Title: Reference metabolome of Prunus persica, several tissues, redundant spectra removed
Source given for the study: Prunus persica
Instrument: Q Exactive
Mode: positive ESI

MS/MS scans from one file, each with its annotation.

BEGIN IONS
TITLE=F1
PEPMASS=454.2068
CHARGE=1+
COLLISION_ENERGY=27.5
79.0547 13 C6H7+
95.0494 10 C6H7O+
107.0494 29 C7H7O+
117.0701 10 C9H9+
121.0284 59 C7H5O2+
129.0697 9 C10H9+
131.0854 12 C10H11+
144.0566 14 C10H8O+•
145.0647 22 C10H9O+
156.0568 16 C11H8O+•
159.0801 19 C11H11O+
167.0700 100 C9H11O3+
173.0595 21 C11H9O2+
187.0749 20 C12H11O2+
190.0621 14 C11H10O3+•
205.0857 19 C12H13O3+
217.0856 40 C13H13O3+
219.1013 10 C13H15O3+
247.0964 13 C14H15O4+
371.1482 10 C21H23O6+ (loss of CH9NO3)
383.1481 35 C22H23O6+ (loss of H9NO3)
401.1587 16 C22H25O7+ (loss of 2 H2O + NH3)
END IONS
C22H32NO9+; most likely C22H28O9 as [M+NH4]+. No structure assigned. Estimated probability 0.98.

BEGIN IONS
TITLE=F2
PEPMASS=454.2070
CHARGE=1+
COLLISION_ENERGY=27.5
79.0548 15 C6H7+
107.0494 32 C7H7O+
117.0698 9 C9H9+
129.0697 9 C10H9+
131.0854 12 C10H11+
141.0699 8 C11H9+
144.0568 17 C10H8O+•
145.0647 19 C10H9O+
156.0567 24 C11H8O+•
159.0802 21 C11H11O+
167.0700 100 C9H11O3+
173.0595 23 C11H9O2+
187.0752 21 C12H11O2+
190.0622 14 C11H10O3+•
202.0621 9
205.0854 20 C12H13O3+
217.0856 63 C13H13O3+
219.1015 11 C13H15O3+
247.0965 13 C14H15O4+
371.1479 10 C21H23O6+ (loss of CH9NO3)
383.1479 48 C22H23O6+ (loss of H9NO3)
401.1588 21 C22H25O7+ (loss of 2 H2O + NH3)
END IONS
C22H32NO9+; most likely C22H28O9 as [M+NH4]+. No structure assigned. Estimated probability 0.99.

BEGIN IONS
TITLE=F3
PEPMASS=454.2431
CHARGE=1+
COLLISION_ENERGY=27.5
53.0394 4
69.0341 7 C4H5O+
79.0547 5 C6H7+
81.0340 17 C5H5O+
85.0288 7 C4H5O2+
93.0701 3
95.0494 5 C6H7O+
97.0286 8 C5H5O2+
99.0442 2
105.0337 100 C7H5O+
107.0856 3
109.0286 10 C6H5O2+
123.0440 9 C7H7O2+
127.0389 5 C6H7O3+
249.0751 24 C13H13O5+
267.0856 18 C13H15O6+
END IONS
C23H36NO8+; most likely C23H32O8 as [M+NH4]+. No structure assigned. Likely class: Prenol lipids. Estimated probability 0.99.

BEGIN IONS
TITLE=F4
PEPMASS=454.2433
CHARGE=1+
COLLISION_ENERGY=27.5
53.0393 5 C4H5+
55.0551 4
69.0342 7 C4H5O+
79.0548 12 C6H7+
81.0340 13 C5H5O+
81.0704 5 C6H9+
85.0290 11 C4H5O2+
91.0546 9 C7H7+
93.0703 31 C7H9+
95.0495 8 C6H7O+
95.0858 5 C7H11+
97.0287 8 C5H5O2+
97.0651 9 C6H9O+
105.0338 100 C7H5O+
107.0858 33 C8H11+
109.0287 8 C6H5O2+
109.1014 4
123.0442 11 C7H7O2+
127.0390 6 C6H7O3+
135.1166 15 C10H15+
249.0752 12 C13H13O5+
267.0859 12 C13H15O6+
END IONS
C23H36NO8+; most likely C23H32O8 as [M+NH4]+. No structure assigned. Likely class: Prenol lipids. Estimated probability 0.99.

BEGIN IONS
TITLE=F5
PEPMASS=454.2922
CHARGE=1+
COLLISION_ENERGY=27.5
55.0550 6 C4H7+
57.0706 35 C4H9+
62.0608 21 C2H8NO+
67.0548 8 C5H7+
69.0706 8 C5H9+
71.0861 20 C5H11+
81.0704 17 C6H9+
83.0859 6 C6H11+
85.1016 12 C6H13+
92.0878 6
93.0703 7 C7H9+
95.0858 21 C7H11+
98.9844 9 H4O4P+
105.0699 6 C8H9+
107.0857 8 C8H11+
109.1015 12 C8H13+
119.0854 9 C9H11+
133.1010 6 C10H13+
145.1008 10 C11H13+
282.2781 14
313.2729 100 C19H37O3+
393.2363 7
END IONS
lysophosphatidylethanolamine; LPE 16:0; C21H44NO7P; [M+H]+. Branching and the place of the chain on the backbone are not determined.

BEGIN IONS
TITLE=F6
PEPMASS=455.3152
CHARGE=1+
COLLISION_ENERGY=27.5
81.0703 65 C6H9+
93.0702 62 C7H9+
95.0859 83 C7H11+
105.0339 36
105.0702 66 C8H9+
107.0859 90 C8H11+
109.1014 34 C8H13+
119.0855 100 C9H11+
121.1011 67 C9H13+
131.0856 34 C10H11+
133.1011 66 C10H13+
135.1167 43 C10H15+
145.1012 54 C11H13+
147.1165 45 C11H15+
157.1007 30 C12H13+
159.1168 49 C12H15+
173.1319 32 C13H17+
175.1472 29
187.1476 46 C14H19+
189.1637 52 C14H21+
391.2990 38 C28H39O+ (loss of CH2O2 + H2O)
409.3086 52
END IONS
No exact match. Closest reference: Asiatic Acid, CC1CCC2(C(=O)O)CCC3(C)C(=CCC4C5(C)CC(O)C(O)C(C)(CO)C5CCC43C)C2C1C ([M+H-H2O]+ 471.3469), shifted by -16.0313 (-CH4). (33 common, 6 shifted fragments) That gives C29H43O4+. The link is tentative.

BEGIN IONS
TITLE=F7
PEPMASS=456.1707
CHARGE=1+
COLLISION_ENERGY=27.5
53.0394 6 C4H5+
57.0342 8 C3H5O+
61.0291 6 C2H5O2+
69.0341 50 C4H5O+
73.0290 3
81.0339 24 C5H5O+
83.0496 11 C5H7O+
85.0289 40 C4H5O2+
87.0446 4
95.0130 60 C5H3O2+
97.0286 16 C5H5O2+
99.0443 10 C5H7O2+
109.0286 18 C6H5O2+
111.0442 10 C6H7O2+
113.0234 100 C5H5O3+
127.0388 19 C6H7O3+
129.0545 16 C6H9O3+
147.0651 7 C6H11O4+
165.0757 7 C6H13O5+
183.0860 27 C6H15O6+
239.0547 14 C11H11O6+
257.0649 20
END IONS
Ion formula C17H30NO13+; adduct and structure open. Estimated probability 1.00.

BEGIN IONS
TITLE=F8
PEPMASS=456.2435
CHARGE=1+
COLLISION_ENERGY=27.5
55.0550 2
57.0343 12 C3H5O+
57.0707 4
59.0498 2
69.0342 33 C4H5O+
71.0498 22 C4H7O+
73.0654 3
75.0445 2
85.0289 23 C4H5O2+
87.0445 22 C4H7O2+
87.0807 2
97.0287 20 C5H5O2+
109.1014 8 C8H13+
115.0391 18 C5H7O3+
127.0389 2
127.1117 35 C8H15O+
133.0494 14 C5H9O4+
145.1221 100 C8H17O2+
END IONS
C19H38NO11+; most likely C19H34O11 as [M+NH4]+. No structure assigned. Likely class: Fatty Acyls. Estimated probability 0.97.

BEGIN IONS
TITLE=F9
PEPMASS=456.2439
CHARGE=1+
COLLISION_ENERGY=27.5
57.0343 36 C3H5O+
57.0707 13 C4H9+
59.0499 8 C3H7O+
69.0342 100 C4H5O+
73.0291 4 C3H5O2+
75.0446 6 C3H7O2+
81.0341 6 C5H5O+
85.0289 79 C4H5O2+
87.0445 64 C4H7O2+
95.0495 4 C6H7O+
97.0287 73 C5H5O2+
99.0444 4 C5H7O2+
105.0338 22 C7H5O+
109.0286 4 C6H5O2+
115.0391 65 C5H7O3+
127.0388 7 C6H7O3+
133.0494 55 C5H9O4+
145.0494 11 C6H9O4+
145.1223 7 C8H17O2+
150.0764 5 C5H12NO4+
259.0812 3
289.1631 5
END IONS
C19H38NO11+; most likely C19H34O11 as [M+NH4]+. No structure assigned. Likely class: Fatty Acyls. Estimated probability 0.96.

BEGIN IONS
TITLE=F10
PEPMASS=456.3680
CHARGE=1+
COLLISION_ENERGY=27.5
55.0187 15 C3H3O+
55.0551 90 C4H7+
67.0549 76 C5H7+
69.0706 38 C5H9+
79.0548 26 C6H7+
81.0704 100 C6H9+
83.0860 83 C6H11+
91.0545 17 C7H7+
92.0901 19
93.0702 38 C7H9+
95.0859 71 C7H11+
105.0703 16 C8H9+
107.0856 21 C8H11+
109.1015 35 C8H13+
111.0805 23 C7H11O+
121.1012 22 C9H13+
123.1168 12 C9H15+
129.0911 24 C7H13O2+
135.1168 14 C10H15+
261.2204 17
279.2315 25 C18H31O2+
389.3036 20
END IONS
C26H50NO5+; most likely C26H46O5 as [M+NH4]+. No structure assigned. Estimated probability 0.96.

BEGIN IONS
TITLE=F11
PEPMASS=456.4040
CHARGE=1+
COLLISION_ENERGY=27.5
55.0550 36 C4H7+
57.0706 25 C4H9+
67.0549 91 C5H7+
69.0705 42 C5H9+
79.0547 25 C6H7+
81.0704 100 C6H9+
83.0861 33 C6H11+
91.0547 10 C7H7+
92.0872 8
92.0920 13
93.0703 29 C7H9+
95.0858 85 C7H11+
97.1016 13 C7H13+
107.0862 14 C8H11+
109.1014 34 C8H13+
121.1015 11 C9H13+
123.1171 27 C9H15+
161.1322 8 C12H17+
245.2258 27 C18H29+
263.2368 46
403.3563 10 C27H47O2+ (loss of 2 H2O + NH3)
421.3652 14
END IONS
C27H54NO4+; most likely C27H50O4 as [M+NH4]+. No structure assigned. Estimated probability 0.96.

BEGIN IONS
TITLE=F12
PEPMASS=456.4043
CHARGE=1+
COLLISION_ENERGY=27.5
55.0550 45 C4H7+
57.0706 14 C4H9+
67.0549 53 C5H7+
69.0705 60 C5H9+
79.0547 18 C6H7+
81.0703 100 C6H9+
83.0860 49 C6H11+
93.0702 24 C7H9+
95.0859 63 C7H11+
97.1015 35 C7H13+
105.0701 13 C8H9+
107.0859 17 C8H11+
109.1015 33 C8H13+
111.1170 13 C8H15+
119.0856 16 C9H11+
121.1014 22 C9H13+
123.1167 19 C9H15+
133.1008 12 C10H13+
245.2255 21
263.2367 32
403.3560 17 C27H47O2+ (loss of 2 H2O + NH3)
421.3639 14
END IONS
C27H54NO4+; most likely C27H50O4 as [M+NH4]+. No structure assigned. Estimated probability 0.97.

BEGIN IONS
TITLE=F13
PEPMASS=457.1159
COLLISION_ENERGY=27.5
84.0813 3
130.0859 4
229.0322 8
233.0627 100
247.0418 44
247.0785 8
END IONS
Not annotated.

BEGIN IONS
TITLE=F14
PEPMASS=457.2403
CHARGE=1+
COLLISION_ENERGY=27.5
53.0393 1 C4H5+
69.0342 3 C4H5O+
79.0547 1 C6H7+
81.0339 2 C5H5O+
81.0703 1
85.0289 3 C4H5O2+
95.0495 1 C6H7O+
97.0287 2 C5H5O2+
99.0443 1
105.0337 13 C7H5O+
106.0371 1
107.0856 1
109.0288 1 C6H5O2+
123.0444 1 C7H7O2+
127.0389 1 C6H7O3+
203.0531 2 C6H12NaO6+
249.0758 2 C13H13O5+
267.0860 2
277.1770 5 C15H26NaO3+
295.1875 3 C15H28NaO4+
457.2402 100 C21H38NaO9+ (precursor)
END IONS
C21H38NaO9+; most likely C21H38O9 as [M+Na]+. No structure assigned. Estimated probability 0.98.

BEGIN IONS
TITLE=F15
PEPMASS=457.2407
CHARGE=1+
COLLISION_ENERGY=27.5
69.0341 2 C4H5O+
79.0548 1 C6H7+
81.0341 2 C5H5O+
81.0704 1 C6H9+
85.0288 2 C4H5O2+
91.0548 1 C7H7+
93.0702 2 C7H9+
95.0494 2 C6H7O+
97.0287 2 C5H5O2+
105.0338 12 C7H5O+
105.0701 1 C8H9+
107.0856 1 C8H11+
109.0288 1 C6H5O2+
119.0859 1 C9H11+
123.0439 1 C7H7O2+
147.0439 5 C9H7O2+
203.0525 4 C6H12NaO6+
267.0856 2
277.1766 5
279.1922 2
295.1864 2
457.2402 100 C21H38NaO9+ (precursor)
END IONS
C21H38NaO9+; most likely C21H38O9 as [M+Na]+. No structure assigned. Estimated probability 0.94.

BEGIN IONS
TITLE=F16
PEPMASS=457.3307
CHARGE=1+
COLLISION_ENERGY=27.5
67.0549 24 C5H7+
69.0705 27 C5H9+
81.0705 48 C6H9+
93.0702 45 C7H9+
95.0858 79 C7H11+
105.0702 42 C8H9+
107.0857 87 C8H11+
109.1014 50 C8H13+
119.0855 85 C9H11+
121.1012 83 C9H13+
131.0854 70 C10H11+
133.1011 49 C10H13+
135.1167 30 C10H15+
145.1010 73 C11H13+
147.1165 29 C11H15+
159.1166 39 C12H15+
163.1475 29 C12H19+
187.1478 100 C14H19+
189.1635 27 C14H21+
201.1637 53 C15H21+
393.3120 30
411.3241 88
END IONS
Ion formula C29H45O4+; adduct and structure open. Estimated probability 1.00.

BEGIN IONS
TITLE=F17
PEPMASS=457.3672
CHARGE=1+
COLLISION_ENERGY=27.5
67.0548 25 C5H7+
69.0704 17 C5H9+
79.0547 15 C6H7+
81.0703 63 C6H9+
93.0702 24 C7H9+
95.0858 100 C7H11+
105.0701 22 C8H9+
107.0857 39 C8H11+
109.1014 38 C8H13+
119.0855 37 C9H11+
121.1010 25 C9H13+
123.1168 25 C9H15+
131.0854 17 C10H11+
133.1011 24 C10H13+
135.1168 16 C10H15+
137.1323 30 C10H17+
145.1009 30 C11H13+
147.1169 17 C11H15+
159.1165 18 C12H15+
173.1321 15 C13H17+
187.1477 20 C14H19+
457.3721 15 C30H49O3+ (precursor)
END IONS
C30H49O3+; most likely C30H48O3 as [M+H]+. No structure assigned. Estimated probability 0.93.

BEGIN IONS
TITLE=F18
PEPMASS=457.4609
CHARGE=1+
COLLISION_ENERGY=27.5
55.0550 64 C4H7+
57.0707 37 C4H9+
67.0549 44 C5H7+
69.0705 100 C5H9+
70.0657 5
71.0861 23 C5H11+
81.0704 66 C6H9+
83.0860 69 C6H11+
85.1016 10 C6H13+
88.0760 5
92.0915 9
95.0859 61 C7H11+
97.1014 62 C7H13+
109.1016 30 C8H13+
111.1169 27 C8H15+
123.1167 14 C9H15+
125.1326 5 C9H17+
200.2008 13
283.2618 4
284.2659 5
403.4301 17 C29H55+ (loss of 3 H2O)
421.4419 4 C29H57O+ (loss of 2 H2O)
END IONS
C29H61O3+; most likely C29H60O3 as [M+H]+. No structure assigned. Likely class: Fatty Acyls. Estimated probability 0.91.

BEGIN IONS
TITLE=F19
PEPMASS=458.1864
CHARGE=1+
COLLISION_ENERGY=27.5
69.0341 4
70.0658 71 C4H8N+
84.0449 5 C4H6NO+
85.0289 9 C4H5O2+
97.0287 3
116.0707 100 C5H10NO2+
127.0392 3
145.0493 2
148.0604 2
161.0294 2
163.0381 2
245.0500 2
END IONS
Ion formula C17H32NO13+; adduct and structure open. Estimated probability 0.97.

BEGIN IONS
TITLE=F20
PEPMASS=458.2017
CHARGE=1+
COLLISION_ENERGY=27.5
81.0339 4
85.0289 3
89.0389 6 C7H5+
105.0339 6 C7H5O+
117.0335 27 C8H5O+
134.0359 2
135.0439 2
145.0282 86 C9H5O2+
149.0595 11 C9H9O2+
155.0853 2
177.0543 100 C10H9O3+
183.0806 3
215.1066 2
243.1010 7 C15H15O3+
339.1073 2
END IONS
C21H32NO10+; most likely C21H28O10 as [M+NH4]+. No structure assigned. Likely class: Fatty Acyls. Estimated probability 0.99.

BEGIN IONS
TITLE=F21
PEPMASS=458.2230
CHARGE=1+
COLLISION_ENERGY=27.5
55.0550 13 C4H7+
57.0342 7 C3H5O+
61.0291 9 C2H5O2+
69.0341 21 C4H5O+
71.0497 4 C4H7O+
73.0290 5 C3H5O2+
79.0547 11 C6H7+
81.0340 8 C5H5O+
81.0704 70 C6H9+
85.0289 100 C4H5O2+
91.0394 6 C3H7O3+
97.0286 27 C5H5O2+
99.0444 4 C5H7O2+
99.0807 28 C6H11O+
109.0286 9 C6H5O2+
110.0717 5
117.0912 4
127.0389 23 C6H7O3+
145.0493 30 C6H9O4+
163.0599 13 C6H11O5+
261.1328 4
325.1115 4
END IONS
C18H36NO12+; most likely C18H32O12 as [M+NH4]+. No structure assigned. Estimated probability 0.97.

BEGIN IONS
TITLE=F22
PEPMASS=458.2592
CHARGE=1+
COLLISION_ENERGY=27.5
53.0394 2
55.0186 2
57.0342 6 C3H5O+
61.0291 10 C2H5O2+
69.0341 20 C4H5O+
71.0497 3
73.0289 4
81.0340 10 C5H5O+
85.0288 100 C4H5O2+
85.0652 2
91.0393 5 C3H7O3+
95.0496 2
97.0286 26 C5H5O2+
99.0443 5 C5H7O2+
105.0337 28 C7H5O+
109.0286 11 C6H5O2+
123.0439 4
127.0388 21 C6H7O3+
145.0493 28 C6H9O4+
163.0598 13 C6H11O5+
249.0756 3
267.0861 5
END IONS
C19H40NO11+; most likely C19H36O11 as [M+NH4]+. No structure assigned. Estimated probability 0.94.
Possible structures for C19H36O11 [M+NH4]+ (probability): 0.30 CCCCCCCOC1OC(CO)C(OC2OC(CO)C(O)C(O)C2O)C(O)C1O; 0.06 CCCCCCCOC1OC(COC2OC(CO)C(O)C(O)C2O)C(O)C(O)C1O (in silico); 0.64 none of these

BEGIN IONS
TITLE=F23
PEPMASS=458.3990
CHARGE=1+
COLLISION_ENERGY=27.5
55.0551 19 C4H7+
67.0550 32 C5H7+
69.0706 27 C5H9+
79.0547 30 C6H7+
81.0704 88 C6H9+
85.0652 25 C5H9O+
91.0546 36 C7H7+
93.0702 89 C7H9+
95.0858 68 C7H11+
105.0702 100 C8H9+
107.0859 65 C8H11+
109.1013 39 C8H13+
119.0856 55 C9H11+
121.1012 47 C9H13+
123.1169 17 C9H15+
131.0853 15 C10H11+
133.1011 28 C10H13+
135.1172 22 C10H15+
147.1167 28 C11H15+
149.1324 24 C11H17+
159.1167 16 C12H15+
161.1322 25 C12H17+
END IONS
C30H52NO2+; most likely C30H48O2 as [M+NH4]+. No structure assigned. Likely class: Prenol lipids. Estimated probability 0.90.

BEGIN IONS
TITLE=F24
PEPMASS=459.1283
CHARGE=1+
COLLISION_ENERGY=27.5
79.0547 4
89.0389 17 C7H5+
95.0494 4
105.0337 25 C7H5O+
107.0494 5 C7H7O+
117.0335 20 C8H5O+
135.0439 42 C8H7O2+
145.0283 24 C9H5O2+
163.0387 100 C9H7O3+
279.0858 3
297.0962 2
END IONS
Ion formula C23H23O10+; adduct and structure open. Likely class: Organooxygen compounds. Estimated probability 1.00.

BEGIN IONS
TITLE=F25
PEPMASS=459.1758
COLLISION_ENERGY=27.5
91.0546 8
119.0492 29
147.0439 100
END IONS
Not annotated.
